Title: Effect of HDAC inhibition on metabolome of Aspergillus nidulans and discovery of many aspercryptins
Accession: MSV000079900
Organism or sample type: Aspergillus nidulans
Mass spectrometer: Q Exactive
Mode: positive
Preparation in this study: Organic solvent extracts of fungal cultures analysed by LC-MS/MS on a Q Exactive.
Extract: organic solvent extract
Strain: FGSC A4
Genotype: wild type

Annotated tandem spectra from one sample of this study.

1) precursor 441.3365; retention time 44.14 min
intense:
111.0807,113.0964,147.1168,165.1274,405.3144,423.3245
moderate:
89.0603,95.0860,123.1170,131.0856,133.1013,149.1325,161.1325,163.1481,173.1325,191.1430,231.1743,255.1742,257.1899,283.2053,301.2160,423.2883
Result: Composition C29H45O3+; not identified further.
Annotated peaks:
- 95.0860 = C7H11+
- 111.0807 = C7H11O+
- 113.0964 = C7H13O+
- 123.1170 = C9H15+
- 131.0856 = C10H11+
- 133.1013 = C10H13+
- 147.1168 = C11H15+
- 149.1325 = C11H17+
- 161.1325 = C12H17+
- 163.1481 = C12H19+
- 165.1274 = C11H17O+
- 173.1325 = C13H17+
- 191.1430 = C13H19O+
- 231.1743 = C16H23O+
- 255.1742 = C18H23O+
- 257.1899 = C18H25O+
- 301.2160 = C20H29O2+

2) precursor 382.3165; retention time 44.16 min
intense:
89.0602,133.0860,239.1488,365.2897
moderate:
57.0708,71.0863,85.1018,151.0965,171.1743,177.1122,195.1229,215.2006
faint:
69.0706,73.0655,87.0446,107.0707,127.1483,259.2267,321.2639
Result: Ion C19H44NO6+, likely [M+NH4]+ of C19H40O6; structure open. Likely class: Organooxygen compounds.
Structure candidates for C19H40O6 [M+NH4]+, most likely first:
- 30% 3,6,9,12,15-Pentaoxatetracosan-1-ol, CCCCCCCCCOCCOCCOCCOCCOCCO
- 5% CC(C)CCCCCCOCCOCCOCCOCCOCCO
- 3% CCCCCC(C)CCOCCOCCOCCOCCOCCO
- 62% other
Annotated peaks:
- 57.0708 = C4H9+
- 71.0863 = C5H11+
- 85.1018 = C6H13+
- 89.0602 = C4H9O2+
- 127.1483 = C9H19+
- 133.0860 = C6H13O3+
- 151.0965 = C6H15O4+
- 171.1743 = C11H23O+
- 177.1122 = C8H17O4+
- 195.1229 = C8H19O5+
- 239.1488 = C10H23O6+
- 365.2897 = C19H41O6+ loss of NH3

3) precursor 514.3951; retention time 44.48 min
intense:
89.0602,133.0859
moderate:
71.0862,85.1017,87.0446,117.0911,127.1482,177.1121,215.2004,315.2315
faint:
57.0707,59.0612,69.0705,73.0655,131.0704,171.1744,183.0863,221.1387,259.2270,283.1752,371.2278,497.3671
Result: Ion C25H56NO9+, likely [M+NH4]+ of C25H52O9; structure open.
Structure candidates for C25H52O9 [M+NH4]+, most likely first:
- 46% CCCCCCCCCOCCOCCOCCOCCOCCOCCOCCOCCO
- 3% CC(C)CCCCCCOCCOCCOCCOCCOCCOCCOCCOCCO (in silico)
- 51% other
Annotated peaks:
- 57.0707 = C4H9+
- 71.0862 = C5H11+
- 73.0655 = C4H9O+
- 85.1017 = C6H13+
- 87.0446 = C4H7O2+
- 89.0602 = C4H9O2+
- 117.0911 = C6H13O2+
- 127.1482 = C9H19+
- 133.0859 = C6H13O3+
- 171.1744 = C11H23O+
- 177.1121 = C8H17O4+
- 183.0863 = C6H15O6+
- 215.2004 = C13H27O2+
- 259.2270 = C15H31O3+
- 371.2278 = C16H35O9+

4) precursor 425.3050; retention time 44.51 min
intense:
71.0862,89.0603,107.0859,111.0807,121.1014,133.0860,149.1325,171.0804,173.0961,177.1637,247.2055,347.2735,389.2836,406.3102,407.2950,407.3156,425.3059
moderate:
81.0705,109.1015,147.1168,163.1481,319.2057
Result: Composition C28H41O3+; not identified further.
Annotated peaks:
- 71.0862 = C5H11+
- 81.0705 = C6H9+
- 107.0859 = C8H11+
- 109.1015 = C8H13+
- 111.0807 = C7H11O+
- 121.1014 = C9H13+
- 147.1168 = C11H15+
- 149.1325 = C11H17+
- 163.1481 = C12H19+
- 171.0804 = C12H11O+
- 173.0961 = C12H13O+
- 177.1637 = C13H21+
- 247.2055 = C17H27O+
- 347.2735 = C26H35+ loss of C2H6O3
- 389.2836 = C28H37O+ loss of 2 H2O
- 407.2950 = C28H39O2+ loss of H2O
- 425.3059 = C28H41O3+ precursor

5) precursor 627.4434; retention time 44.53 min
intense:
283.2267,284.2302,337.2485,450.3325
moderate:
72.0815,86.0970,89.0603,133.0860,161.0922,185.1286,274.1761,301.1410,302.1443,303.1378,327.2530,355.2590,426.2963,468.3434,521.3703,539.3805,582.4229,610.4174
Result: Ion C31H59N6O7+, likely [M+NH4]+ of C31H55N5O7; structure open.
Annotated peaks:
- 72.0815 = C4H10N+
- 86.0970 = C5H12N+
- 161.0922 = C6H13N2O3+
- 185.1286 = C9H17N2O2+
- 274.1761 = C12H24N3O4+
- 283.2267 = C17H31O3+
- 327.2530 = C19H35O4+
- 468.3434 = C25H46N3O5+
- 521.3703 = C28H49N4O5+
- 539.3805 = C28H51N4O6+ loss of C3H8N2O
- 582.4229 = C30H56N5O6+ loss of CH3NO
- 610.4174 = C31H56N5O7+ loss of NH3

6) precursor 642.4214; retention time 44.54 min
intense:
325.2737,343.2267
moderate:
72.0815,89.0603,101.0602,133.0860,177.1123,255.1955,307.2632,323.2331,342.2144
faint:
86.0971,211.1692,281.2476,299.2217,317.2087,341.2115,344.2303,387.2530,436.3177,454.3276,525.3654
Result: Ion C34H60NO10+, likely [M+NH4]+ of C34H56O10; structure open.
Annotated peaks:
- 101.0602 = C5H9O2+
- 255.1955 = C15H27O3+
- 299.2217 = C17H31O4+
- 307.2632 = C20H35O2+
- 325.2737 = C20H37O3+
- 342.2144 = C14H32NO8+
- 343.2267 = C22H31O3+

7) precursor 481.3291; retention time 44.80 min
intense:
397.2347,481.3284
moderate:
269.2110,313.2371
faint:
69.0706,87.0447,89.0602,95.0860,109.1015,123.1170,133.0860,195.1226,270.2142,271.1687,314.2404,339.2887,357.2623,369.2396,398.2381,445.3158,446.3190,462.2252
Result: Ion C29H46NaO4+, likely [M+Na]+ of C29H46O4; structure open. This ion alone may not settle the call.
Annotated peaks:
- 87.0447 = C4H7O2+
- 269.2110 = C16H29O3+
- 313.2371 = C18H33O4+
- 397.2347 = C23H34NaO4+ loss of C6H12
- 481.3284 = C29H46NaO4+ precursor

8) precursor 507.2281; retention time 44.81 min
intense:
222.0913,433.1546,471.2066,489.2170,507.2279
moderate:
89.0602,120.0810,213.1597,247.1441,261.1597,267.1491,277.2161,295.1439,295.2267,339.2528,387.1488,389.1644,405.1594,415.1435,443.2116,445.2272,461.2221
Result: Ion C32H31N2O4+, likely [M+H]+ of C32H30N2O4; structure open.
Annotated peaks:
- 120.0810 = C8H10N+
- 222.0913 = C15H12NO+
- 247.1441 = C14H19N2O2+
- 261.1597 = C15H21N2O2+
- 267.1491 = C17H19N2O+
- 295.1439 = C18H19N2O2+
- 405.1594 = C27H21N2O2+
- 433.1546 = C28H21N2O3+ loss of C4H10O
- 443.2116 = C31H27N2O+ loss of CH2O2 + H2O
- 445.2272 = C31H29N2O+ loss of CH2O3
- 461.2221 = C31H29N2O2+ loss of CH2O2
- 471.2066 = C32H27N2O2+ loss of 2 H2O
- 489.2170 = C32H29N2O3+ loss of H2O
- 507.2279 = C32H31N2O4+ precursor

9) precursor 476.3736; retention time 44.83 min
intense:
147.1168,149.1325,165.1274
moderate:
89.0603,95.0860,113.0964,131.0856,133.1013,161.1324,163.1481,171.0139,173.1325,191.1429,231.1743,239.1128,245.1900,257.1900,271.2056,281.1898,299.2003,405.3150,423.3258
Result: Ion C29H50NO4+, likely [M+NH4]+ of C29H46O4; structure open.
Annotated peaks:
- 95.0860 = C7H11+
- 113.0964 = C7H13O+
- 131.0856 = C10H11+
- 133.1013 = C10H13+
- 147.1168 = C11H15+
- 149.1325 = C11H17+
- 161.1324 = C12H17+
- 163.1481 = C12H19+
- 165.1274 = C11H17O+
- 173.1325 = C13H17+
- 191.1429 = C13H19O+
- 231.1743 = C16H23O+
- 245.1900 = C17H25O+
- 257.1900 = C18H25O+
- 271.2056 = C19H27O+
- 405.3150 = C29H41O+ loss of H9NO3
- 423.3258 = C29H43O2+ loss of 2 H2O + NH3

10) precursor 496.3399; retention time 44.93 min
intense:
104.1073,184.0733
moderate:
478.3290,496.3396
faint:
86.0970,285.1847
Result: Level 3: LPC 16:0 | C24H50NO7P | [M+H]+. Branching and the place of the chain on the backbone are not determined.
Annotated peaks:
- 104.1073 = C5H14NO+
- 184.0733 = C5H15NO4P+
- 478.3290 = C24H49NO6P+ loss of H2O
- 496.3396 = C24H51NO7P+ precursor

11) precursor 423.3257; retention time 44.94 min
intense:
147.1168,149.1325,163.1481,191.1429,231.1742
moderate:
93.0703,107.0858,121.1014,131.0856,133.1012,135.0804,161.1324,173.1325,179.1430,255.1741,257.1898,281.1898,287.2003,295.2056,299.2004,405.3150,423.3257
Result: Composition C29H43O2+; not identified further.
Annotated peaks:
- 93.0703 = C7H9+
- 107.0858 = C8H11+
- 121.1014 = C9H13+
- 131.0856 = C10H11+
- 133.1012 = C10H13+
- 135.0804 = C9H11O+
- 147.1168 = C11H15+
- 149.1325 = C11H17+
- 161.1324 = C12H17+
- 163.1481 = C12H19+
- 173.1325 = C13H17+
- 179.1430 = C12H19O+
- 191.1429 = C13H19O+
- 231.1742 = C16H23O+
- 255.1741 = C18H23O+
- 257.1898 = C18H25O+
- 281.1898 = C20H25O+
- 295.2056 = C21H27O+
- 299.2004 = C20H27O2+
- 405.3150 = C29H41O+ loss of H2O
- 423.3257 = C29H43O2+ precursor

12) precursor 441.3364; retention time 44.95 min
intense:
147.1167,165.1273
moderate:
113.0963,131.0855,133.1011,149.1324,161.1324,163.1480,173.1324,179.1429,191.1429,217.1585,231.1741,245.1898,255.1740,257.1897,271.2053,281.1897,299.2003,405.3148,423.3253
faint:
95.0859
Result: Composition C29H45O3+; not identified further.
Annotated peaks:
- 95.0859 = C7H11+
- 113.0963 = C7H13O+
- 131.0855 = C10H11+
- 133.1011 = C10H13+
- 147.1167 = C11H15+
- 149.1324 = C11H17+
- 161.1324 = C12H17+
- 163.1480 = C12H19+
- 165.1273 = C11H17O+
- 173.1324 = C13H17+
- 179.1429 = C12H19O+
- 191.1429 = C13H19O+
- 217.1585 = C15H21O+
- 231.1741 = C16H23O+
- 245.1898 = C17H25O+
- 299.2003 = C20H27O2+
